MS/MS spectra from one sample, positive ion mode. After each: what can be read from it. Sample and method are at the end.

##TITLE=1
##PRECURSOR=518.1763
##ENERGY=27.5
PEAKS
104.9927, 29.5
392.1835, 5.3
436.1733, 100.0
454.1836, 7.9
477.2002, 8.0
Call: Unknown.

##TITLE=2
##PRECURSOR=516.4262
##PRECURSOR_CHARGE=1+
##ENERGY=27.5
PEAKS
57.0708, 100.0 <C4H9+>
67.0551, 11.9 <C5H7+>
71.0863, 15.3 <C5H11+>
81.0706, 9.7 <C6H9+>
85.1019, 8.5 <C6H13+>
95.0860, 10.7 <C7H11+>
109.1016, 10.5 <C8H13+>
127.1120, 27.9 <C8H15O+>
155.1430, 5.8 <C10H19O+>
327.2532, 13.8 <C19H35O4+>
355.2842, 17.8 <C21H39O4+>
Call: Ion C29H58NO6+, likely [M+NH4]+ of C29H54O6; structure open. Class: Glycerolipids.

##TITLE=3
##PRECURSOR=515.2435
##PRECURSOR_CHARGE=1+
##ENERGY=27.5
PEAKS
79.0549, 11.6 <C6H7+>
91.0547, 4.3 <C7H7+>
103.0547, 10.9 <C8H7+>
105.0703, 32.0 <C8H9+>
120.0572, 5.1
135.0805, 12.6 <C9H11O+>
150.0677, 10.8 <C9H10O2+•>
151.0754, 7.9 <C9H11O2+>
153.0911, 4.4 <C9H13O2+>
165.0911, 100.0 <C10H13O2+>
179.1068, 4.3 <C11H15O2+>
225.0912, 5.9 <C15H13O2+>
363.1594, 8.5 <C23H23O4+>
515.2428, 45.6 <C32H35O6+ (precursor)>
Call: Ion C32H35O6+, likely [M+H]+ of C32H34O6; structure open.

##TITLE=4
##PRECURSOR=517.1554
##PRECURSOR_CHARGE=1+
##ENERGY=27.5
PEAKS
85.0290, 6.9 <C4H5O2+>
89.0391, 4.8 <C7H5+>
117.0337, 5.7 <C8H5O+>
135.0441, 11.0 <C8H7O2+>
145.0284, 10.0 <C9H5O2+>
163.0389, 100.0 <C9H7O3+>
Call: Ion formula C22H29O14+; adduct and structure open.

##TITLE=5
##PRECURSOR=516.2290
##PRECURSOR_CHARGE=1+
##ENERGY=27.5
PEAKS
57.0345, 5.4 <C3H5O+>
61.0293, 7.0 <C2H5O2+>
69.0343, 28.6 <C4H5O+>
73.0291, 6.7 <C3H5O2+>
81.0341, 16.0 <C5H5O+>
85.0291, 96.4 <C4H5O2+>
87.0447, 24.9 <C4H7O2+>
91.0397, 5.1 <C3H7O3+>
97.0290, 36.1 <C5H5O2+>
99.0446, 8.4 <C5H7O2+>
109.0288, 14.0 <C6H5O2+>
115.0393, 100.0 <C5H7O3+>
127.0392, 48.9 <C6H7O3+>
133.0497, 44.2 <C5H9O4+>
145.0496, 55.4 <C6H9O4+>
163.0395, 5.5 <C9H7O3+>
163.0602, 13.3 <C6H11O5+>
241.0711, 6.6 <C11H13O6+>
259.0811, 17.2 <C11H15O7+>
277.0920, 50.9 <C11H17O8+>
336.1805, 10.2 <C18H26NO5+>
354.1907, 7.6 <C18H28NO6+>
516.2224, 8.1
Call: Ion C20H38NO14+, likely [M+NH4]+ of C20H34O14; structure open.

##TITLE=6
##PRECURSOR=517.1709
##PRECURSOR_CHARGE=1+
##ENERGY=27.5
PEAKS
103.0547, 48.9 <C8H7+>
107.0494, 8.0 <C7H7O+>
131.0492, 36.7 <C9H7O+>
137.0597, 28.2 <C8H9O2+>
147.0441, 5.3 <C9H7O2+>
149.0595, 10.1 <C9H9O2+>
163.0389, 8.7 <C9H7O3+>
163.0753, 34.2 <C10H11O2+>
164.0833, 78.8 <C10H12O2+•>
187.0389, 4.9 <C11H7O3+>
188.0474, 4.1
201.0549, 7.5 <C12H9O3+>
265.0861, 8.3 <C17H13O3+>
307.0970, 5.7 <C19H15O4+>
325.1070, 100.0 <C19H17O5+>
Call: Ion formula C26H29O11+; adduct and structure open.

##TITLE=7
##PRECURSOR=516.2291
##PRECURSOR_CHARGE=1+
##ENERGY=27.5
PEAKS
57.0343, 4.9 <C3H5O+>
61.0292, 8.2 <C2H5O2+>
69.0343, 27.1 <C4H5O+>
73.0291, 7.8 <C3H5O2+>
81.0341, 16.8 <C5H5O+>
85.0290, 87.9 <C4H5O2+>
87.0447, 22.5 <C4H7O2+>
91.0396, 5.9 <C3H7O3+>
97.0289, 32.2 <C5H5O2+>
99.0446, 7.4 <C5H7O2+>
109.0288, 14.5 <C6H5O2+>
115.0393, 100.0 <C5H7O3+>
127.0391, 48.2 <C6H7O3+>
133.0497, 44.6 <C5H9O4+>
145.0495, 56.8 <C6H9O4+>
163.0390, 6.1 <C9H7O3+>
163.0602, 13.1 <C6H11O5+>
241.0705, 6.7 <C11H13O6+>
259.0812, 15.0 <C11H15O7+>
277.0919, 54.2 <C11H17O8+>
Call: Ion C20H38NO14+, likely [M+NH4]+ of C20H34O14; structure open.

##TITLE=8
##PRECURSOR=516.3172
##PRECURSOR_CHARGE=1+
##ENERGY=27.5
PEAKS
67.0552, 7.6 <C5H7+>
81.0706, 12.9 <C6H9+>
85.0291, 12.3 <C4H5O2+>
91.0548, 8.2 <C7H7+>
93.0704, 10.0 <C7H9+>
95.0860, 14.4 <C7H11+>
105.0703, 15.1 <C8H9+>
107.0859, 9.9 <C8H11+>
109.1015, 7.9 <C8H13+>
119.0857, 7.6 <C9H11+>
145.1011, 12.7 <C11H13+>
147.1168, 16.0 <C11H15+>
159.1168, 11.9 <C12H15+>
161.1326, 11.2 <C12H17+>
164.1433, 8.1 <C11H18N+>
173.1328, 15.2 <C13H17+>
182.1175, 14.8 <C10H16NO2+>
199.1479, 16.0 <C15H19+>
217.1586, 7.9 <C15H21O+>
255.2107, 76.2 <C19H27+>
273.2213, 97.9 <C19H29O+>
283.2047, 9.5 <C20H27O+>
301.2163, 37.5
319.2269, 100.0 <C20H31O3+>
380.1534, 10.0
398.1624, 16.1
456.1685, 7.6
498.2466, 11.7
Call: Ion C26H46NO9+, likely [M+NH4]+ of C26H42O9; structure open.

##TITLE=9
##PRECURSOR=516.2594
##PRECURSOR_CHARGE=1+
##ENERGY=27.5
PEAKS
69.0343, 3.1 <C4H5O+>
83.0498, 1.8 <C5H7O+>
91.0548, 1.9 <C7H7+>
93.0704, 1.5 <C7H9+>
105.0702, 1.5 <C8H9+>
106.0655, 1.8 <C7H8N+>
111.0807, 1.5 <C7H11O+>
120.0810, 6.5 <C8H10N+>
121.0650, 2.7 <C8H9O+>
147.0802, 2.2 <C10H11O+>
148.0757, 3.1 <C9H10NO+>
162.0914, 4.9 <C10H12NO+>
162.1277, 11.9 <C11H16N+>
164.1434, 2.8 <C11H18N+>
176.1433, 2.2 <C12H18N+>
190.1227, 2.4 <C12H16NO+>
204.1048, 2.1
204.1382, 28.7 <C13H18NO+>
204.1721, 2.2
218.1177, 2.4 <C13H16NO2+>
232.1695, 11.7 <C15H22NO+>
239.0910, 1.9 <C12H15O5+>
250.1802, 3.7 <C15H24NO2+>
260.1644, 24.7 <C16H22NO2+>
265.0706, 11.8 <C13H13O6+>
278.1749, 13.1 <C16H24NO3+>
335.1125, 1.8 <C17H19O7+>
516.2587, 100.0 <C28H38NO8+ (precursor)>
Call: Ion formula C28H38NO8+; adduct and structure open.

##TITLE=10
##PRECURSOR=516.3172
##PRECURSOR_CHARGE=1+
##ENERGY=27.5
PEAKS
67.0552, 7.6 <C5H7+>
81.0706, 12.9 <C6H9+>
85.0291, 12.3 <C4H5O2+>
91.0548, 8.2 <C7H7+>
93.0704, 10.0 <C7H9+>
95.0860, 14.4 <C7H11+>
105.0703, 15.1 <C8H9+>
107.0859, 9.9 <C8H11+>
109.1015, 7.9 <C8H13+>
119.0857, 7.6 <C9H11+>
145.1011, 12.7 <C11H13+>
147.1168, 16.0 <C11H15+>
159.1168, 11.9 <C12H15+>
161.1326, 11.2 <C12H17+>
164.1433, 8.1 <C11H18N+>
173.1328, 15.2 <C13H17+>
182.1175, 14.8 <C10H16NO2+>
199.1479, 16.0 <C15H19+>
217.1586, 7.9 <C15H21O+>
255.2107, 76.2 <C19H27+>
273.2213, 97.9 <C19H29O+>
283.2047, 9.5 <C20H27O+>
301.2163, 37.5
319.2269, 100.0 <C20H31O3+>
380.1534, 10.0
398.1624, 16.1
456.1685, 7.6
498.2466, 11.7
Call: Ion C26H46NO9+, likely [M+NH4]+ of C26H42O9; structure open.

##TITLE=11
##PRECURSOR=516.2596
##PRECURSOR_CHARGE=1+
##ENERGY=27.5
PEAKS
69.0343, 3.1 <C4H5O+>
83.0499, 1.2 <C5H7O+>
91.0546, 1.4 <C7H7+>
106.0652, 1.3 <C7H8N+>
120.0810, 6.1 <C8H10N+>
121.0651, 2.7 <C8H9O+>
146.0966, 1.3 <C10H12N+>
147.0805, 1.9 <C10H11O+>
148.0758, 2.5 <C9H10NO+>
149.0601, 1.4 <C9H9O2+>
162.0915, 3.9 <C10H12NO+>
162.1277, 9.1 <C11H16N+>
164.1434, 2.4 <C11H18N+>
176.1433, 2.0 <C12H18N+>
190.1228, 2.3 <C12H16NO+>
203.0934, 1.3
204.1017, 1.5 <C12H14NO2+>
204.1384, 27.3 <C13H18NO+>
204.1752, 2.0 <C14H22N+>
218.1175, 2.4 <C13H16NO2+>
232.1696, 10.5 <C15H22NO+>
239.0915, 1.9 <C12H15O5+>
250.1799, 4.1 <C15H24NO2+>
260.1646, 22.6 <C16H22NO2+>
265.0706, 10.6 <C13H13O6+>
278.1750, 12.3 <C16H24NO3+>
335.1130, 1.9 <C17H19O7+>
516.2592, 100.0 <C28H38NO8+ (precursor)>
Call: Ion formula C28H38NO8+; adduct and structure open.

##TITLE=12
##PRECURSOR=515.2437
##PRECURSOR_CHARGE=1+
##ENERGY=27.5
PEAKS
121.0650, 12.0 <C8H9O+>
215.1066, 4.4 <C14H15O2+>
229.1220, 6.4 <C15H17O2+>
257.1172, 7.2 <C16H17O3+>
377.1752, 4.1 <C24H25O4+>
378.1827, 45.1 <C24H26O4+•>
469.2375, 100.0 <C31H33O4+ loss of CH2O2>
470.2408, 4.5
497.2300, 4.8
Call: Ion formula probably C32H35O6+.

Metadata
Study organism: Stemona japonica
Mass spectrometer: Q Exactive
Dataset: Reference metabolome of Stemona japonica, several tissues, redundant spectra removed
